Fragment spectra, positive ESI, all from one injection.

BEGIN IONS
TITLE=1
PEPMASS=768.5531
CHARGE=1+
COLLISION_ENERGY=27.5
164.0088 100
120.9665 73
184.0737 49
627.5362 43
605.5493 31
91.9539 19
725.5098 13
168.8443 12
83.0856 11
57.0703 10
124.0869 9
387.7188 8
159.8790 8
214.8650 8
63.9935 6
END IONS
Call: Ion formula C41H80NNaO8P+; adduct and structure open. RT 13.4 min.
Peaks:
- 57.0703 C4H9+
- 83.0856 C6H11+
- 164.0088 C2H8NNaO4P+
- 627.5362 C39H72NaO4+ (loss of C2H8NO4P)
- 725.5098 C39H75NaO8P+ (loss of C2H5N)

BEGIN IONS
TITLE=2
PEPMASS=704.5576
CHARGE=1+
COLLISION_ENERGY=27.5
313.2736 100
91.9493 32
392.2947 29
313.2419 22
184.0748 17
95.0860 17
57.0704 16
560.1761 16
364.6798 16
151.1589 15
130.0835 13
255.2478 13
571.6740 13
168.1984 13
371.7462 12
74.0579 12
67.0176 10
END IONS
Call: Ion formula C39H79NO7P+; adduct and structure open. Class: Glycerophospholipids. RT 14.4 min.
Peaks:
- 57.0704 C4H9+
- 67.0176 C4H3O+
- 95.0860 C7H11+
- 184.0748 C5H15NO4P+
- 313.2419 C21H31NO+•
- 313.2736 C19H37O3+
- 392.2947 C20H43NO4P+

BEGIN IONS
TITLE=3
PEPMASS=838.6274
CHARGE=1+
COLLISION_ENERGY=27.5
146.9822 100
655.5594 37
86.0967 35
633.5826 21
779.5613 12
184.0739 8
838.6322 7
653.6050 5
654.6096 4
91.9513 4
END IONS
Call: Ion formula C46H90NNaO8P+; adduct and structure open. Class: Glycerophospholipids. Another ion of the same compound would help confirm this. RT 15.0 min.
Peaks:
- 86.0967 C5H12N+
- 146.9822 C2H5NaO4P+
- 779.5613 C43H81NaO8P+ (loss of C3H9N)
- 838.6322 C46H90NNaO8P+ (precursor)

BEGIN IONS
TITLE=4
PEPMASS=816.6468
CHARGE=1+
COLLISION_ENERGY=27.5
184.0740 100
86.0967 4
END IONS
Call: Likely formula C46H90NO8P ([M+H]+, ion C46H91NO8P+). Class: Glycerophospholipids. RT 15.2 min.
Peaks:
- 184.0740 C5H15NO4P+

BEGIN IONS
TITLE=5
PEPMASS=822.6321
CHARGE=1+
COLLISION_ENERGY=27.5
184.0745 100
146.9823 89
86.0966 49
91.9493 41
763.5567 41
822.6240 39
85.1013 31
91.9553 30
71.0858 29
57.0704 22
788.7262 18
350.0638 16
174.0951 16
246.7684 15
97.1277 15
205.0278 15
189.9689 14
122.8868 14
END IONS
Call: Ion formula C46H90NNaO7P+; adduct and structure open. Class: Glycerophospholipids. Another ion of the same compound would help confirm this. RT 15.4 min.
Peaks:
- 57.0704 C4H9+
- 71.0858 C5H11+
- 85.1013 C6H13+
- 86.0966 C5H12N+
- 146.9823 C2H5NaO4P+

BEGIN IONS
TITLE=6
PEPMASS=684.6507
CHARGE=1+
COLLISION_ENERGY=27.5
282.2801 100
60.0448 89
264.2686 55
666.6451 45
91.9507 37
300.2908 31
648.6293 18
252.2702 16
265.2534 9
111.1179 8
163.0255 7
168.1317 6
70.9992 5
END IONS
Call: Ion formula C42H86NO5+; adduct and structure open. Class: Sphingolipids. RT 15.9 min.
Peaks:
- 60.0448 C2H6NO+
- 111.1179 C8H15+
- 252.2702 C17H34N+
- 264.2686 C18H34N+
- 265.2534 C18H33O+
- 282.2801 C18H36NO+
- 300.2908 C18H38NO2+
- 648.6293 C42H82NO3+ (loss of 2 H2O)
- 666.6451 C42H84NO4+ (loss of H2O)

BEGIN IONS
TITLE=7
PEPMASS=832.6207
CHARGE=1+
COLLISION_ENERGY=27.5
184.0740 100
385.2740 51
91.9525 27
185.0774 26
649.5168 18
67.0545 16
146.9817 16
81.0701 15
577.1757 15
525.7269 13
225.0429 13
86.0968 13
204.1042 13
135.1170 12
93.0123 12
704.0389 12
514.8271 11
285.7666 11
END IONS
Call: Likely formula C49H86NO7P ([M+H]+, ion C49H87NO7P+). Class: Glycerophospholipids. RT 16.0 min.
Peaks:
- 67.0545 C5H7+
- 81.0701 C6H9+
- 86.0968 C5H12N+
- 135.1170 C10H15+
- 184.0740 C5H15NO4P+
- 225.0429 C13H7NO3+•

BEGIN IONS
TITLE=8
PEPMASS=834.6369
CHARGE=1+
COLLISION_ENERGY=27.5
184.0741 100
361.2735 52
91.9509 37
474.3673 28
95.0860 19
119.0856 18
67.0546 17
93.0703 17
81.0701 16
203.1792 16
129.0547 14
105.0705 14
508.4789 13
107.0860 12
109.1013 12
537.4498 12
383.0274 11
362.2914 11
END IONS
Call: Ion formula C49H89NO7P+; adduct and structure open. Class: Glycerophospholipids. RT 16.2 min.
Peaks:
- 67.0546 C5H7+
- 81.0701 C6H9+
- 93.0703 C7H9+
- 95.0860 C7H11+
- 105.0705 C8H9+
- 107.0860 C8H11+
- 109.1013 C8H13+
- 119.0856 C9H11+
- 129.0547 C6H9O3+
- 184.0741 C5H15NO4P+
- 203.1792 C15H23+
- 361.2735 C23H37O3+

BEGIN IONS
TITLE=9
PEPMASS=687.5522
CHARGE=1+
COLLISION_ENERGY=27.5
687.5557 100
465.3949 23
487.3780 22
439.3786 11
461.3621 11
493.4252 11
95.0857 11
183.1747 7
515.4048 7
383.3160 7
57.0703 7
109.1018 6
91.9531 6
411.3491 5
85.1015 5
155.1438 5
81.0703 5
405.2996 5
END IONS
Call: Likely formula C41H76O6 ([M+Na]+, ion C41H76NaO6+). Class: Glycerolipids. RT 16.5 min.
Peaks:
- 57.0703 C4H9+
- 81.0703 C6H9+
- 85.1015 C6H13+
- 95.0857 C7H11+
- 109.1018 C8H13+
- 155.1438 C10H19O+
- 183.1747 C12H23O+
- 411.3491 C25H47O4+
- 487.3780 C29H52NaO4+
- 515.4048 C31H56NaO4+ (loss of C10H20O2)
- 687.5557 C41H76NaO6+ (precursor)

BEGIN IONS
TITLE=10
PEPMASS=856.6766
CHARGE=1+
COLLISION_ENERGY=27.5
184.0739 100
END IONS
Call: Ion formula C49H95NO8P+; adduct and structure open. Class: Glycerophospholipids. RT 16.6 min.
Peaks:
- 184.0739 C5H15NO4P+

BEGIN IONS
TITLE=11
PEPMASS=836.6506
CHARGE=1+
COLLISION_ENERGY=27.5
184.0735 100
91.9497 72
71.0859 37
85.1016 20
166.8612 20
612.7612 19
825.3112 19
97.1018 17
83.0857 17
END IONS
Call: Precursor ion composition C49H91NO7P+; no structure assigned. RT 16.6 min.
Peaks:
- 71.0859 C5H11+
- 83.0857 C6H11+
- 85.1016 C6H13+
- 97.1018 C7H13+
- 184.0735 C5H15NO4P+

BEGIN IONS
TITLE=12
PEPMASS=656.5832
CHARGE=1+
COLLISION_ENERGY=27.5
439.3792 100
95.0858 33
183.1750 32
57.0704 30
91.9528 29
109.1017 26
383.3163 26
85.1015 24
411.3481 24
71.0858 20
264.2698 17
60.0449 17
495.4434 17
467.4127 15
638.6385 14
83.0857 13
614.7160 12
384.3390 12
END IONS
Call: Ion formula C39H78NO6+; adduct and structure open. Class: Glycerolipids. RT 16.7 min.
Peaks:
- 57.0704 C4H9+
- 71.0858 C5H11+
- 83.0857 C6H11+
- 85.1015 C6H13+
- 95.0858 C7H11+
- 109.1017 C8H13+
- 183.1750 C12H23O+
- 264.2698 C18H34N+
- 383.3163 C23H43O4+
- 411.3481 C25H47O4+
- 439.3792 C27H51O4+
- 467.4127 C29H55O4+ (loss of C10H23NO2)
- 495.4434 C31H59O4+ (loss of C8H19NO2)

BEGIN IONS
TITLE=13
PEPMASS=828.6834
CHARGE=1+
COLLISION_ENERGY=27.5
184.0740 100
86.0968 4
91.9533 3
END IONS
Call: Likely formula C48H94NO7P ([M+H]+, ion C48H95NO7P+). Class: Glycerophospholipids. RT 17.0 min.
Peaks:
- 86.0968 C5H12N+
- 184.0740 C5H15NO4P+

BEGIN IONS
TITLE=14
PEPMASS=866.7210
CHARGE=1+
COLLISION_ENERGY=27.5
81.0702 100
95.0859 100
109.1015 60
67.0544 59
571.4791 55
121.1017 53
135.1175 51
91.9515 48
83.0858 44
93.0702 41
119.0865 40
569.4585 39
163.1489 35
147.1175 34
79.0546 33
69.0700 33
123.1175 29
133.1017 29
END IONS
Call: Ion formula C55H96NO6+; adduct and structure open. Class: Glycerolipids. RT 18.7 min.
Peaks:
- 67.0544 C5H7+
- 69.0700 C5H9+
- 79.0546 C6H7+
- 81.0702 C6H9+
- 83.0858 C6H11+
- 93.0702 C7H9+
- 95.0859 C7H11+
- 109.1015 C8H13+
- 119.0865 C9H11+
- 121.1017 C9H13+
- 123.1175 C9H15+
- 133.1017 C10H13+
- 135.1175 C10H15+
- 147.1175 C11H15+
- 163.1489 C12H19+
- 569.4585 C37H61O4+

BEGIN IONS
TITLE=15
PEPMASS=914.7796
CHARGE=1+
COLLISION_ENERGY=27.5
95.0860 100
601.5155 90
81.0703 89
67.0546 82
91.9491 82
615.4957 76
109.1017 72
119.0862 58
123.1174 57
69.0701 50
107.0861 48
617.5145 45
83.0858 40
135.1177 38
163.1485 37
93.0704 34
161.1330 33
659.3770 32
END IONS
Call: Ion formula C57H104NO7+; adduct and structure open. Class: Glycerolipids. RT 18.7 min.
Peaks:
- 67.0546 C5H7+
- 69.0701 C5H9+
- 81.0703 C6H9+
- 83.0858 C6H11+
- 93.0704 C7H9+
- 95.0860 C7H11+
- 107.0861 C8H11+
- 109.1017 C8H13+
- 119.0862 C9H11+
- 123.1174 C9H15+
- 135.1177 C10H15+
- 161.1330 C12H17+
- 163.1485 C12H19+
- 615.4957 C39H67O5+
- 617.5145 C39H69O5+

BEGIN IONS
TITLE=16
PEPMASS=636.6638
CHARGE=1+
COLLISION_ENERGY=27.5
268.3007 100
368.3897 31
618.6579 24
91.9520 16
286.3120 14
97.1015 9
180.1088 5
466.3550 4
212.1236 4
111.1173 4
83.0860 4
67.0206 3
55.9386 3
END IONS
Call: Ion formula C42H86NO2+; adduct and structure open. RT 18.9 min.
Peaks:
- 97.1015 C7H13+
- 268.3007 C18H38N+
- 286.3120 C18H40NO+
- 368.3897 C24H50NO+
- 618.6579 C42H84NO+ (loss of H2O)

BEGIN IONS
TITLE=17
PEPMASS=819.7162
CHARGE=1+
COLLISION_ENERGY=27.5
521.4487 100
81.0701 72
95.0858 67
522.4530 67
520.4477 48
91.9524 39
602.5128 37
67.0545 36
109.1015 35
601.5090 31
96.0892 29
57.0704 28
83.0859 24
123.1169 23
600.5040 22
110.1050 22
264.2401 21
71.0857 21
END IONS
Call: Ion formula C50H95N2O6+; adduct and structure open. Another ion of the same compound would help confirm this. RT 19.0 min.
Peaks:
- 57.0704 C4H9+
- 67.0545 C5H7+
- 71.0857 C5H11+
- 81.0701 C6H9+
- 83.0859 C6H11+
- 95.0858 C7H11+
- 109.1015 C8H13+
- 123.1169 C9H15+
- 521.4487 C32H59NO4+•
- 522.4530 C32H60NO4+
- 601.5090 C38H67NO4+•
- 602.5128 C38H68NO4+

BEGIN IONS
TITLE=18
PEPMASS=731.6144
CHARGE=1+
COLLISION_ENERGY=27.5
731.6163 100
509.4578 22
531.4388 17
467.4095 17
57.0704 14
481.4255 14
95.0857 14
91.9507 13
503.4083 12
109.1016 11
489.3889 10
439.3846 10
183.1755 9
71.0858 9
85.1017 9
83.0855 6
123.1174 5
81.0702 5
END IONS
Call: Ion formula probably C44H84NaO6+. RT 19.1 min.
Peaks:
- 57.0704 C4H9+
- 71.0858 C5H11+
- 81.0702 C6H9+
- 83.0855 C6H11+
- 85.1017 C6H13+
- 95.0857 C7H11+
- 109.1016 C8H13+
- 123.1174 C9H15+
- 183.1755 C12H23O+
- 503.4083 C30H56NaO4+
- 531.4388 C32H60NaO4+
- 731.6163 C44H84NaO6+ (precursor)

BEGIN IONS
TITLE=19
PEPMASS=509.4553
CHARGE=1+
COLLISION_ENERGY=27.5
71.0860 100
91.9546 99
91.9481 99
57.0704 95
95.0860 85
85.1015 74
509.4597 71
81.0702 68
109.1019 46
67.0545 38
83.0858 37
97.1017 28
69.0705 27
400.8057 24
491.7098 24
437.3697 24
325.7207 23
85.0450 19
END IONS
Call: Ion formula C32H61O4+; adduct and structure open. Class: Glycerolipids. Possibly formed in the source. RT 19.2 min.
Peaks:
- 57.0704 C4H9+
- 67.0545 C5H7+
- 69.0705 C5H9+
- 71.0860 C5H11+
- 81.0702 C6H9+
- 83.0858 C6H11+
- 85.1015 C6H13+
- 95.0860 C7H11+
- 97.1017 C7H13+
- 109.1019 C8H13+
- 509.4597 C32H61O4+ (precursor)

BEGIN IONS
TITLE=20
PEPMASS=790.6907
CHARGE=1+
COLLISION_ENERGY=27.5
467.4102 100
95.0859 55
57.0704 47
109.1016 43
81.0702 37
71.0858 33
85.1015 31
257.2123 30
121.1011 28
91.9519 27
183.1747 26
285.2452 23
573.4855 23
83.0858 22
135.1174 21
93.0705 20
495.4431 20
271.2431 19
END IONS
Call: Ion formula C49H92NO6+; adduct and structure open. RT 19.2 min.
Peaks:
- 57.0704 C4H9+
- 71.0858 C5H11+
- 81.0702 C6H9+
- 83.0858 C6H11+
- 85.1015 C6H13+
- 93.0705 C7H9+
- 95.0859 C7H11+
- 109.1016 C8H13+
- 121.1011 C9H13+
- 135.1174 C10H15+
- 183.1747 C12H23O+
- 257.2123 C15H29O3+
- 271.2431 C20H31+
- 467.4102 C29H55O4+
- 495.4431 C31H59O4+
- 573.4855 C37H65O4+

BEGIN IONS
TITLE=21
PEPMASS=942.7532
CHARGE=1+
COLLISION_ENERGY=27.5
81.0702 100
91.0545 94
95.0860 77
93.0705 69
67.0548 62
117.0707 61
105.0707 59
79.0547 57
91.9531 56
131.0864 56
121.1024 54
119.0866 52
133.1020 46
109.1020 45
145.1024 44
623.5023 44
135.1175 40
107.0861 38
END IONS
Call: Ion formula C61H100NO6+; adduct and structure open. Class: Glycerolipids. RT 19.2 min.
Peaks:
- 67.0548 C5H7+
- 79.0547 C6H7+
- 81.0702 C6H9+
- 91.0545 C7H7+
- 93.0705 C7H9+
- 95.0860 C7H11+
- 105.0707 C8H9+
- 107.0861 C8H11+
- 109.1020 C8H13+
- 117.0707 C9H9+
- 119.0866 C9H11+
- 121.1024 C9H13+
- 131.0864 C10H11+
- 133.1020 C10H13+
- 135.1175 C10H15+
- 145.1024 C11H13+
- 623.5023 C41H67O4+

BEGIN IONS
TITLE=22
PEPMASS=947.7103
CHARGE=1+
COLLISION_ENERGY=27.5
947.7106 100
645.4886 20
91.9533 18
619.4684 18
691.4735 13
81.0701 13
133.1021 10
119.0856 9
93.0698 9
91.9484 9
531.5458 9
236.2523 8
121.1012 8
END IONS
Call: Ion formula probably C61H96NaO6+. RT 19.2 min.
Peaks:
- 81.0701 C6H9+
- 93.0698 C7H9+
- 119.0856 C9H11+
- 121.1012 C9H13+
- 133.1021 C10H13+
- 531.5458 C35H72NaO+
- 619.4684 C39H64NaO4+
- 691.4735 C45H64NaO4+
- 947.7106 C61H96NaO6+ (precursor)

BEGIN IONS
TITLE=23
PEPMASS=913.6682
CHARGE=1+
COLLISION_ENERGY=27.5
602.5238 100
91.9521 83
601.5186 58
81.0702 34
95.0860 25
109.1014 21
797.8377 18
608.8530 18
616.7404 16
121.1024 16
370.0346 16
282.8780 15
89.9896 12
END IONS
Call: Ion formula probably C57H94KO6+. RT 19.3 min.
Peaks:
- 81.0702 C6H9+
- 95.0860 C7H11+
- 109.1014 C8H13+
- 121.1024 C9H13+
- 601.5186 C39H69O4+
- 602.5238 C41H71K+•

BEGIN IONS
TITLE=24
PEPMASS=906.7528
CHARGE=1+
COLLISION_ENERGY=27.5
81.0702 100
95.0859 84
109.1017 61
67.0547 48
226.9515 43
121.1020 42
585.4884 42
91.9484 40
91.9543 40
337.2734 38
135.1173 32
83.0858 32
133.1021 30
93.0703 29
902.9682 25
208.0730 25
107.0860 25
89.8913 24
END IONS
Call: Likely formula C58H96O6 ([M+NH4]+, ion C58H100NO6+). RT 19.3 min.
Peaks:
- 67.0547 C5H7+
- 81.0702 C6H9+
- 83.0858 C6H11+
- 93.0703 C7H9+
- 95.0859 C7H11+
- 107.0860 C8H11+
- 109.1017 C8H13+
- 121.1020 C9H13+
- 133.1021 C10H13+
- 135.1173 C10H15+
- 208.0730 C11H12O4+•
- 337.2734 C21H37O3+
- 585.4884 C38H65O4+

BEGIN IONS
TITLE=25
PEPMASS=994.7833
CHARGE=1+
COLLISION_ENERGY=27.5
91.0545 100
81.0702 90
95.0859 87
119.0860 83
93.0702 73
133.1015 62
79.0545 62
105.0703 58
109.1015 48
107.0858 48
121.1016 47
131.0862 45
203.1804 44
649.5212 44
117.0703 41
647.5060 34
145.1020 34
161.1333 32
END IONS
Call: Level 3: TG 62:13 | C65H100O6 | [M+NH4]+. Sum composition; the individual chains are not resolved. RT 19.4 min.
Peaks:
- 79.0545 C6H7+
- 81.0702 C6H9+
- 91.0545 C7H7+
- 93.0702 C7H9+
- 95.0859 C7H11+
- 105.0703 C8H9+
- 107.0858 C8H11+
- 109.1015 C8H13+
- 117.0703 C9H9+
- 119.0860 C9H11+
- 121.1016 C9H13+
- 131.0862 C10H11+
- 133.1015 C10H13+
- 145.1020 C11H13+
- 161.1333 C12H17+
- 203.1804 C15H23+
- 647.5060 C43H67O4+
- 649.5212 C43H69O4+

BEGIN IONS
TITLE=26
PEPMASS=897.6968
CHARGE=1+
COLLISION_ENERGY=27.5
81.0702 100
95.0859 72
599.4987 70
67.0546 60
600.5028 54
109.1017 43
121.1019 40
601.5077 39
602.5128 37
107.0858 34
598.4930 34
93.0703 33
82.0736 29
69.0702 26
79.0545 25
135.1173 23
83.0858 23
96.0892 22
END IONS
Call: Ion formula probably C57H94NaO6+. RT 19.4 min.
Peaks:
- 67.0546 C5H7+
- 69.0702 C5H9+
- 79.0545 C6H7+
- 81.0702 C6H9+
- 83.0858 C6H11+
- 93.0703 C7H9+
- 95.0859 C7H11+
- 107.0858 C8H11+
- 109.1017 C8H13+
- 121.1019 C9H13+
- 135.1173 C10H15+
- 599.4987 C37H68NaO4+

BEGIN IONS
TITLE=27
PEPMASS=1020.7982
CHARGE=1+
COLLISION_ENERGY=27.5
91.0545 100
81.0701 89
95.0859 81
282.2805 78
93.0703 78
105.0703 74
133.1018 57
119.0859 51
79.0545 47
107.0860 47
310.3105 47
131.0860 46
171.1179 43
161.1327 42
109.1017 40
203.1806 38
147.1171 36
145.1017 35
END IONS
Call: Ion formula C67H106NO6+; adduct and structure open. Class: Glycerolipids. RT 19.5 min.
Peaks:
- 79.0545 C6H7+
- 81.0701 C6H9+
- 91.0545 C7H7+
- 93.0703 C7H9+
- 95.0859 C7H11+
- 105.0703 C8H9+
- 107.0860 C8H11+
- 109.1017 C8H13+
- 119.0859 C9H11+
- 131.0860 C10H11+
- 133.1018 C10H13+
- 145.1017 C11H13+
- 147.1171 C11H15+
- 161.1327 C12H17+
- 171.1179 C13H15+
- 203.1806 C15H23+
- 282.2805 C18H36NO+
- 310.3105 C20H40NO+

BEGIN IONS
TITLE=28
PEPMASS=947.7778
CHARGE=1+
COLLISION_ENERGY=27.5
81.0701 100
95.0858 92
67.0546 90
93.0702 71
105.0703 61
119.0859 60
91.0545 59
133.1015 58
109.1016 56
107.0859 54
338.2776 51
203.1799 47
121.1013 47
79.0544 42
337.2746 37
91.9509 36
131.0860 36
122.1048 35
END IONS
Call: Ion formula C60H103N2O6+; adduct and structure open. Another ion of the same compound would help confirm this. RT 19.6 min.
Peaks:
- 67.0546 C5H7+
- 79.0544 C6H7+
- 81.0701 C6H9+
- 91.0545 C7H7+
- 93.0702 C7H9+
- 95.0858 C7H11+
- 105.0703 C8H9+
- 107.0859 C8H11+
- 109.1016 C8H13+
- 119.0859 C9H11+
- 121.1013 C9H13+
- 131.0860 C10H11+
- 133.1015 C10H13+
- 203.1799 C15H23+
- 337.2746 C21H37O3+

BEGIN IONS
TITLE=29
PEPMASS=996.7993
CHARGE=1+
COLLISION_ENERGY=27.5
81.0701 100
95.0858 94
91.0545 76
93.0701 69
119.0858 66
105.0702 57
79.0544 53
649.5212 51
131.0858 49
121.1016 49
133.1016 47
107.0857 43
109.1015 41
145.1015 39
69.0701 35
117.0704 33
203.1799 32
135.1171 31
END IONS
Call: Ion formula probably C65H106NO6+. RT 19.8 min.
Peaks:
- 69.0701 C5H9+
- 79.0544 C6H7+
- 81.0701 C6H9+
- 91.0545 C7H7+
- 93.0701 C7H9+
- 95.0858 C7H11+
- 105.0702 C8H9+
- 107.0857 C8H11+
- 109.1015 C8H13+
- 117.0704 C9H9+
- 119.0858 C9H11+
- 121.1016 C9H13+
- 131.0858 C10H11+
- 133.1016 C10H13+
- 135.1171 C10H15+
- 145.1015 C11H13+
- 203.1799 C15H23+
- 649.5212 C43H69O4+

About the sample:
Mass spectrometer: Thermo Q Exactive Orbitrap
Study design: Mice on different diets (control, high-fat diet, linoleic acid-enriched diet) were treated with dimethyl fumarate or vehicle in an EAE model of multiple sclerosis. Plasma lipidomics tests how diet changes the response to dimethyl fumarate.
Run type: pooled QC
Sample: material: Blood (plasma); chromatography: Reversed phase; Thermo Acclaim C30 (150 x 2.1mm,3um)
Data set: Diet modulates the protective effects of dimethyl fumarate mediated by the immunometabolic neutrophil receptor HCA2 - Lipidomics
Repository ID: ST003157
